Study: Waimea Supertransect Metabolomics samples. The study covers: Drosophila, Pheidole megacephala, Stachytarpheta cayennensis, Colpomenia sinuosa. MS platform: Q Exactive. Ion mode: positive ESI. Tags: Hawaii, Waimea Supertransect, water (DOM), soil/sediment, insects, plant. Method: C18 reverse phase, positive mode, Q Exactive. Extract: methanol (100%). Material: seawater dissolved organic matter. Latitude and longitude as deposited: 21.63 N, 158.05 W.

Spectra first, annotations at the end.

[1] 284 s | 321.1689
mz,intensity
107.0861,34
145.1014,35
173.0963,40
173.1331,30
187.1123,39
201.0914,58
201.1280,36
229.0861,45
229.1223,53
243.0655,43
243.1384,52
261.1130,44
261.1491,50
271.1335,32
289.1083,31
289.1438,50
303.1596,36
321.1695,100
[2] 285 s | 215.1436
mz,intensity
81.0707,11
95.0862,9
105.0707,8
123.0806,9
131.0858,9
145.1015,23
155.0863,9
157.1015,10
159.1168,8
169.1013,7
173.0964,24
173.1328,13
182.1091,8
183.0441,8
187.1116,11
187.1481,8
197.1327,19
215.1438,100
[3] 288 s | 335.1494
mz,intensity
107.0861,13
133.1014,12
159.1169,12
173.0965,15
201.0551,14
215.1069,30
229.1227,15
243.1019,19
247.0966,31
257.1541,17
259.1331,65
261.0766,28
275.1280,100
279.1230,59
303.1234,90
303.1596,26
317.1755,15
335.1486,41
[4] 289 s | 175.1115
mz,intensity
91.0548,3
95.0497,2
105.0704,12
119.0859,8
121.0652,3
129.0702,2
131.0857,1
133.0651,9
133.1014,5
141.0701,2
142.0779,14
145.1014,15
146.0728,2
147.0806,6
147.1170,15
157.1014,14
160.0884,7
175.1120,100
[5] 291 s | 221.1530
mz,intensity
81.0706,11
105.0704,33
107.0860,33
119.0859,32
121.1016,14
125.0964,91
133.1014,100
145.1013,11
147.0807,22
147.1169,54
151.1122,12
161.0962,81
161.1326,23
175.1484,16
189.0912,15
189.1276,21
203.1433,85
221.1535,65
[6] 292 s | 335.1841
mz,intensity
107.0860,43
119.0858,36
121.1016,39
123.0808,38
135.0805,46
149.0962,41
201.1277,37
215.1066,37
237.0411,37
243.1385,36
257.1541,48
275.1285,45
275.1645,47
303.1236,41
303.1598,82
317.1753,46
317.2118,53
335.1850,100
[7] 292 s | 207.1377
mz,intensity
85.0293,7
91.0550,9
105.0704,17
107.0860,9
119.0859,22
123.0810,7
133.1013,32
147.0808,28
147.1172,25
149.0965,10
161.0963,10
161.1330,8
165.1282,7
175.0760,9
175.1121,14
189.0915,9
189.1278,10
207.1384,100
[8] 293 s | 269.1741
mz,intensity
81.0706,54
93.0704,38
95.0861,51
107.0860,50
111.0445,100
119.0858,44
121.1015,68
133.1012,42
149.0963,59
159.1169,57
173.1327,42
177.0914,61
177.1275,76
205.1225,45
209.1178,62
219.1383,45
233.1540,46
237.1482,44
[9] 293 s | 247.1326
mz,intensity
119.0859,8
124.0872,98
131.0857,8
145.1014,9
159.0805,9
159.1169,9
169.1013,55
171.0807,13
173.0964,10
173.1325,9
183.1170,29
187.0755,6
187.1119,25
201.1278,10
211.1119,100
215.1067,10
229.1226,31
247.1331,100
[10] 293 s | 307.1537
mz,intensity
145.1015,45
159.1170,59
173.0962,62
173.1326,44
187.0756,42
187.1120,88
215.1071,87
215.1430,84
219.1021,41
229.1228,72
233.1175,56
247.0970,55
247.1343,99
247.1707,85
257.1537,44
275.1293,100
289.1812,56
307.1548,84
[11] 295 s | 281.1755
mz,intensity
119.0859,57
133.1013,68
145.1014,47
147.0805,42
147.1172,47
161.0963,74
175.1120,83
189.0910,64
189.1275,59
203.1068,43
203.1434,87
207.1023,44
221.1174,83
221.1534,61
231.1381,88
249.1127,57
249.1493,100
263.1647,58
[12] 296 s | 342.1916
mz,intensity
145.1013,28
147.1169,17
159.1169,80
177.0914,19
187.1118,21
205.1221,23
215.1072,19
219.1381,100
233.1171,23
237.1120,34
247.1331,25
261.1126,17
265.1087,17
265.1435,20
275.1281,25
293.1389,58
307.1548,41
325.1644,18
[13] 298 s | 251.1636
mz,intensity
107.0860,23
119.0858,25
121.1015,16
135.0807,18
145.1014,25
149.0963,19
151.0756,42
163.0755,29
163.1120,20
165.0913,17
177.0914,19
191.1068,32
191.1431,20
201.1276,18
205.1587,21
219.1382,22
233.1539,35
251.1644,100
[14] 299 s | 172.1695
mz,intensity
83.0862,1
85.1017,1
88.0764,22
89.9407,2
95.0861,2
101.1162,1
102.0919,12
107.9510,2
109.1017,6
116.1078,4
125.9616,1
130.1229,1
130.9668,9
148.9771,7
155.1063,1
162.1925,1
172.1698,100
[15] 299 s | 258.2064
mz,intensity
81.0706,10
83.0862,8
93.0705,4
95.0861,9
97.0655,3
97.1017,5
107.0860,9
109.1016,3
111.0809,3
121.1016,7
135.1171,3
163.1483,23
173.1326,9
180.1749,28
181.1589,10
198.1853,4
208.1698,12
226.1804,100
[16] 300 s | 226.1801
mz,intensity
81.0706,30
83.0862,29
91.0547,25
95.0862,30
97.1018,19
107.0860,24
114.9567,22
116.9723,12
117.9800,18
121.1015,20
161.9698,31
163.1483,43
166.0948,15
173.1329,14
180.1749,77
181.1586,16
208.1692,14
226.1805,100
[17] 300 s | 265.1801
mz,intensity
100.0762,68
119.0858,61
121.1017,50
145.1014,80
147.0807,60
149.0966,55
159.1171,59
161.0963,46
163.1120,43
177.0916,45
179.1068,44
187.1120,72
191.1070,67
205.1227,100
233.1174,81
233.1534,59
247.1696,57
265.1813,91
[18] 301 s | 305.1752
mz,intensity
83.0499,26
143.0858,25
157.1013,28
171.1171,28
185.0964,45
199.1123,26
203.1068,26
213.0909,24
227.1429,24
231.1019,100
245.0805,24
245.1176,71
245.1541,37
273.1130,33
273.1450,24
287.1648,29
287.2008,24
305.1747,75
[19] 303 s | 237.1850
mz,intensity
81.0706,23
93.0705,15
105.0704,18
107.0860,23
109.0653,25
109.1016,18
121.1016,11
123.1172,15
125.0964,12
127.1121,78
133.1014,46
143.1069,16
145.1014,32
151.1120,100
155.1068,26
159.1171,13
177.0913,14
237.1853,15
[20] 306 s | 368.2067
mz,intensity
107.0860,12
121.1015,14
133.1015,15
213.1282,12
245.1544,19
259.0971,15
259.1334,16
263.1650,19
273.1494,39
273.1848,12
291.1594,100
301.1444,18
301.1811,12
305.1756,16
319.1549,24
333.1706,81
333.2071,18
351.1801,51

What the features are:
1 (321.1689): Composition C18H25O5+; not identified further.
Fragment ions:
  107.0861 = C8H11+
  145.1014 = C11H13+
  173.0963 = C12H13O+
  173.1331 = C13H17+
  187.1123 = C13H15O+
  201.0914 = C13H13O2+
  201.1280 = C14H17O+
  243.1384 = C16H19O2+
  261.1130 = C15H17O4+
  261.1491 = C16H21O3+
  271.1335 = C17H19O3+
  289.1438 = C17H21O4+
  303.1596 = C18H23O4+
  321.1695 = C18H25O5+ (precursor)
2 (215.1436): Composition C15H19O+; not identified further. Class: Prenol lipids. Confidence 1.00.
Fragment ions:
  81.0707 = C6H9+
  95.0862 = C7H11+
  105.0707 = C8H9+
  123.0806 = C8H11O+
  131.0858 = C10H11+
  145.1015 = C11H13+
  155.0863 = C12H11+
  157.1015 = C12H13+
  159.1168 = C12H15+
  169.1013 = C13H13+
  173.0964 = C12H13O+
  173.1328 = C13H17+
  182.1091 = C14H14+•
  187.1116 = C13H15O+
  187.1481 = C14H19+
  197.1327 = C15H17+
  215.1438 = C15H19O+ (precursor)
3 (335.1494): Composition C18H23O6+; not identified further. Confidence 0.95.
Fragment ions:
  107.0861 = C8H11+
  133.1014 = C10H13+
  159.1169 = C12H15+
  173.0965 = C12H13O+
  201.0551 = C12H9O3+
  215.1069 = C14H15O2+
  229.1227 = C15H17O2+
  243.1019 = C15H15O3+
  247.0966 = C14H15O4+
  257.1541 = C17H21O2+
  259.1331 = C16H19O3+
  261.0766 = C14H13O5+
  275.1280 = C16H19O4+
  279.1230 = C15H19O5+
  303.1234 = C17H19O5+
  335.1486 = C18H23O6+ (precursor)
4 (175.1115): Composition C12H15O+; not identified further. Confidence 1.00.
Fragment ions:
  91.0548 = C7H7+
  95.0497 = C6H7O+
  105.0704 = C8H9+
  119.0859 = C9H11+
  121.0652 = C8H9O+
  129.0702 = C10H9+
  131.0857 = C10H11+
  133.0651 = C9H9O+
  133.1014 = C10H13+
  141.0701 = C11H9+
  142.0779 = C11H10+•
  145.1014 = C11H13+
  146.0728 = C10H10O+•
  147.0806 = C10H11O+
  147.1170 = C11H15+
  157.1014 = C12H13+
  160.0884 = C11H12O+•
  175.1120 = C12H15O+ (precursor)
5 (221.1530): Composition C14H21O2+; not identified further. Confidence 1.00.
Fragment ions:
  81.0706 = C6H9+
  105.0704 = C8H9+
  107.0860 = C8H11+
  119.0859 = C9H11+
  121.1016 = C9H13+
  125.0964 = C8H13O+
  133.1014 = C10H13+
  145.1013 = C11H13+
  147.0807 = C10H11O+
  147.1169 = C11H15+
  151.1122 = C10H15O+
  161.0962 = C11H13O+
  161.1326 = C12H17+
  175.1484 = C13H19+
  189.1276 = C13H17O+
  203.1433 = C14H19O+
  221.1535 = C14H21O2+ (precursor)
6 (335.1841): Composition C19H27O5+; not identified further.
Fragment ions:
  107.0860 = C8H11+
  119.0858 = C9H11+
  121.1016 = C9H13+
  123.0808 = C8H11O+
  135.0805 = C9H11O+
  149.0962 = C10H13O+
  201.1277 = C14H17O+
  243.1385 = C16H19O2+
  257.1541 = C17H21O2+
  275.1285 = C16H19O4+
  275.1645 = C17H23O3+
  303.1598 = C18H23O4+
  317.1753 = C19H25O4+
  335.1850 = C19H27O5+ (precursor)
7 (207.1377): Composition C13H19O2+; not identified further.
Fragment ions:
  85.0293 = C4H5O2+
  91.0550 = C7H7+
  105.0704 = C8H9+
  107.0860 = C8H11+
  119.0859 = C9H11+
  123.0810 = C8H11O+
  133.1013 = C10H13+
  147.0808 = C10H11O+
  147.1172 = C11H15+
  149.0965 = C10H13O+
  161.0963 = C11H13O+
  161.1330 = C12H17+
  165.1282 = C11H17O+
  175.1121 = C12H15O+
  189.1278 = C13H17O+
  207.1384 = C13H19O2+ (precursor)
8 (269.1741): Ion C15H25O4+; neutral C15H24O4, RDBE 4; structure open.
Fragment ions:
  81.0706 = C6H9+
  93.0704 = C7H9+
  95.0861 = C7H11+
  107.0860 = C8H11+
  111.0445 = C6H7O2+
  119.0858 = C9H11+
  121.1015 = C9H13+
  133.1012 = C10H13+
  149.0963 = C10H13O+
  159.1169 = C12H15+
  173.1327 = C13H17+
  177.1275 = C12H17O+
  205.1225 = C13H17O2+
  209.1178 = C12H17O3+
  219.1383 = C14H19O2+
  233.1540 = C15H21O2+
9 (247.1326): Composition C15H19O3+; not identified further. Confidence 1.00. Possibly an in-source product of 10.
Fragment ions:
  119.0859 = C9H11+
  131.0857 = C10H11+
  145.1014 = C11H13+
  159.0805 = C11H11O+
  159.1169 = C12H15+
  169.1013 = C13H13+
  171.0807 = C12H11O+
  173.0964 = C12H13O+
  173.1325 = C13H17+
  183.1170 = C14H15+
  187.0755 = C12H11O2+
  187.1119 = C13H15O+
  201.1278 = C14H17O+
  211.1119 = C15H15O+
  215.1067 = C14H15O2+
  229.1226 = C15H17O2+
  247.1331 = C15H19O3+ (precursor)
10 (307.1537): Composition C17H23O5+; not identified further.
Fragment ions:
  145.1015 = C11H13+
  159.1170 = C12H15+
  173.0962 = C12H13O+
  173.1326 = C13H17+
  187.0756 = C12H11O2+
  187.1120 = C13H15O+
  215.1071 = C14H15O2+
  219.1021 = C13H15O3+
  229.1228 = C15H17O2+
  233.1175 = C14H17O3+
  247.0970 = C14H15O4+
  247.1343 = C15H19O3+
  275.1293 = C16H19O4+
  307.1548 = C17H23O5+ (precursor)
11 (281.1755): Composition C16H25O4+; not identified further.
Fragment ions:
  119.0859 = C9H11+
  133.1013 = C10H13+
  145.1014 = C11H13+
  147.0805 = C10H11O+
  147.1172 = C11H15+
  161.0963 = C11H13O+
  175.1120 = C12H15O+
  189.1275 = C13H17O+
  203.1068 = C13H15O2+
  203.1434 = C14H19O+
  207.1023 = C12H15O3+
  221.1174 = C13H17O3+
  231.1381 = C15H19O2+
  249.1493 = C15H21O3+
  263.1647 = C16H23O3+
12 (342.1916): Likely formula C17H24O6 ([M+NH4]+, ion C17H28NO6+). Confidence 0.93.
Fragment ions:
  145.1013 = C11H13+
  147.1169 = C11H15+
  159.1169 = C12H15+
  177.0914 = C11H13O2+
  187.1118 = C13H15O+
  215.1072 = C14H15O2+
  219.1381 = C14H19O2+
  247.1331 = C15H19O3+
  261.1126 = C15H17O4+
  265.1087 = C14H17O5+
  275.1281 = C16H19O4+
  293.1389 = C16H21O5+
  307.1548 = C17H23O5+
13 (251.1636): Likely formula C15H22O3 ([M+H]+, ion C15H23O3+). Confidence 0.77.
Fragment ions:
  107.0860 = C8H11+
  119.0858 = C9H11+
  121.1015 = C9H13+
  135.0807 = C9H11O+
  145.1014 = C11H13+
  149.0963 = C10H13O+
  151.0756 = C9H11O2+
  163.0755 = C10H11O2+
  163.1120 = C11H15O+
  165.0913 = C10H13O2+
  177.0914 = C11H13O2+
  191.1068 = C12H15O2+
  191.1431 = C13H19O+
  201.1276 = C14H17O+
  205.1587 = C14H21O+
  219.1382 = C14H19O2+
  233.1539 = C15H21O2+
  251.1644 = C15H23O3+ (precursor)
14 (172.1695): Likely formula C10H21NO ([M+H]+, ion C10H22NO+). Confidence 0.99.
Chance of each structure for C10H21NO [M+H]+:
  Decanamide, CCCCCCCCCC(N)=O, p=0.12
  N,N-Dimethyloctanamide, CCCCCCCC(=O)N(C)C, p=0.07
  other, p=0.81
Fragment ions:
  85.1017 = C6H13+
  88.0764 = C4H10NO+
  95.0861 = C7H11+
  102.0919 = C5H12NO+
  109.1017 = C8H13+
  116.1078 = C6H14NO+
  172.1698 = C10H22NO+ (precursor)
15 (258.2064): Likely formula C14H27NO3 ([M+H]+, ion C14H28NO3+). Class: Fatty Acyls. Confidence 0.99.
Chance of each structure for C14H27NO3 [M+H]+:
  COC(=O)CCCCCCCCCCCC(N)=O (in silico), p=0.09
  14-amino-14-oxotetradecanoic acid, NC(=O)CCCCCCCCCCCCC(=O)O (in silico), p=0.03
  other, p=0.88
Fragment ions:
  81.0706 = C6H9+
  83.0862 = C6H11+
  93.0705 = C7H9+
  95.0861 = C7H11+
  97.1017 = C7H13+
  107.0860 = C8H11+
  121.1016 = C9H13+
  163.1483 = C12H19+
  173.1326 = C13H17+
  180.1749 = C12H22N+
  181.1589 = C12H21O+
  198.1853 = C12H24NO+
  208.1698 = C13H22NO+
  226.1804 = C13H24NO2+
16 (226.1801): Composition C13H24NO2+; not identified further. Confidence 1.00.
Chance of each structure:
  13-amino-13-oxotridecanoic acid, NC(=O)CCCCCCCCCCCC(=O)O as [M+H-H2O]+ (in silico), p=0.09
  azacyclotetradecane-2,14-dione, O=C1CCCCCCCCCCCC(=O)N1 as [M+H]+, p=0.05
  other, p=0.86
Fragment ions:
  81.0706 = C6H9+
  83.0862 = C6H11+
  91.0547 = C7H7+
  95.0862 = C7H11+
  97.1018 = C7H13+
  107.0860 = C8H11+
  121.1015 = C9H13+
  163.1483 = C12H19+
  173.1329 = C13H17+
  180.1749 = C12H22N+
  181.1586 = C12H21O+
  226.1805 = C13H24NO2+ (precursor)
17 (265.1801): Composition C16H25O3+; not identified further.
Fragment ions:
  119.0858 = C9H11+
  121.1017 = C9H13+
  145.1014 = C11H13+
  147.0807 = C10H11O+
  149.0966 = C10H13O+
  159.1171 = C12H15+
  161.0963 = C11H13O+
  163.1120 = C11H15O+
  177.0916 = C11H13O2+
  179.1068 = C11H15O2+
  187.1120 = C13H15O+
  191.1070 = C12H15O2+
  205.1227 = C13H17O2+
  247.1696 = C16H23O2+
  265.1813 = C16H25O3+ (precursor)
18 (305.1752): Composition C18H25O4+; not identified further. Confidence 1.00.
Fragment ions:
  83.0499 = C5H7O+
  143.0858 = C11H11+
  157.1013 = C12H13+
  171.1171 = C13H15+
  185.0964 = C13H13O+
  199.1123 = C14H15O+
  203.1068 = C13H15O2+
  231.1019 = C14H15O3+
  245.1176 = C15H17O3+
  245.1541 = C16H21O2+
  287.1648 = C18H23O3+
  305.1747 = C18H25O4+ (precursor)
19 (237.1850): Composition C15H25O2+; not identified further.
Fragment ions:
  81.0706 = C6H9+
  93.0705 = C7H9+
  105.0704 = C8H9+
  107.0860 = C8H11+
  109.0653 = C7H9O+
  109.1016 = C8H13+
  121.1016 = C9H13+
  123.1172 = C9H15+
  125.0964 = C8H13O+
  127.1121 = C8H15O+
  133.1014 = C10H13+
  143.1069 = C8H15O2+
  151.1120 = C10H15O+
  155.1068 = C9H15O2+
  159.1171 = C12H15+
  237.1853 = C15H25O2+ (precursor)
20 (368.2067): Likely formula C19H26O6 ([M+NH4]+, ion C19H30NO6+).
Fragment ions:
  107.0860 = C8H11+
  121.1015 = C9H13+
  133.1015 = C10H13+
  245.1544 = C16H21O2+
  259.1334 = C16H19O3+
  263.1650 = C16H23O3+
  273.1494 = C17H21O3+
  291.1594 = C17H23O4+
  301.1444 = C18H21O4+
  305.1756 = C18H25O4+
  319.1549 = C18H23O5+
  333.1706 = C19H25O5+
